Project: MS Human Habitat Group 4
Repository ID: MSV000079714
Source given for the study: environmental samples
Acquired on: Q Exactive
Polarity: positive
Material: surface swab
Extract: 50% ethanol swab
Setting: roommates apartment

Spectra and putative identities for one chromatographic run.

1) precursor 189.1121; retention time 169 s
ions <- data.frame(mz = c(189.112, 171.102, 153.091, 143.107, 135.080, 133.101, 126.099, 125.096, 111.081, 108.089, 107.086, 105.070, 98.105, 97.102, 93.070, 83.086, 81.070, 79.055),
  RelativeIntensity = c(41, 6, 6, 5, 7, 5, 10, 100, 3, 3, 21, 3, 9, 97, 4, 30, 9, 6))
[M+H]+ of Azelaic acid (C9H16O4); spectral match. O=C(O)CCCCCCCC(=O)O Shorthand FA 9:1;O2. Class: Lipids and lipid-like molecules > Fatty Acyls.
Peaks:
  79.055: C6H7+
  81.070: C6H9+
  83.086: C6H11+
  93.070: C7H9+ loss of C2H8O4
  97.102: C7H13+ loss of C2H4O4
  107.086: C8H11+ loss of CH6O4
  111.081: C7H11O+ loss of C2H6O3
  125.096: C8H13O+ loss of CH2O2 + H2O
  135.080: C9H11O+ loss of 3 H2O
  143.107: C8H15O2+ loss of CH2O2
  153.091: C9H13O2+ loss of 2 H2O
  171.102: C9H15O3+ loss of H2O
  189.112: C9H17O4+ precursor

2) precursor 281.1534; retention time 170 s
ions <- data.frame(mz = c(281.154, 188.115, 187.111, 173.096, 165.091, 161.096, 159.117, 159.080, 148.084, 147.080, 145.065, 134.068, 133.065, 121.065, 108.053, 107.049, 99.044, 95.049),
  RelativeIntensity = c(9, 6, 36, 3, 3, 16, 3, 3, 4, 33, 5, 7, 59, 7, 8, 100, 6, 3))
Ion formula C19H21O2+; adduct and structure open.
Peaks:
  99.044: C5H7O2+
  107.049: C7H7O+
  121.065: C8H9O+
  133.065: C9H9O+
  145.065: C10H9O+
  147.080: C10H11O+
  161.096: C11H13O+
  187.111: C13H15O+ loss of C6H6O
  281.154: C19H21O2+ precursor

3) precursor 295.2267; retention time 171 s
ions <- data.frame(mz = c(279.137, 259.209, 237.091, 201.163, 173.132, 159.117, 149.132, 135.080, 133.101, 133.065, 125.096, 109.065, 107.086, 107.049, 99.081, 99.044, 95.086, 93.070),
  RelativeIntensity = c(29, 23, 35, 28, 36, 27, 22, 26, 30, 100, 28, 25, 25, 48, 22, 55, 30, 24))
Tentative composition C18H31O3+.
Peaks:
  93.070: C7H9+
  95.086: C7H11+
  99.044: C5H7O2+
  99.081: C6H11O+
  107.049: C7H7O+
  107.086: C8H11+
  109.065: C7H9O+
  125.096: C8H13O+
  133.065: C9H9O+
  135.080: C9H11O+
  149.132: C11H17+
  159.117: C12H15+
  201.163: C15H21+ loss of C3H10O3
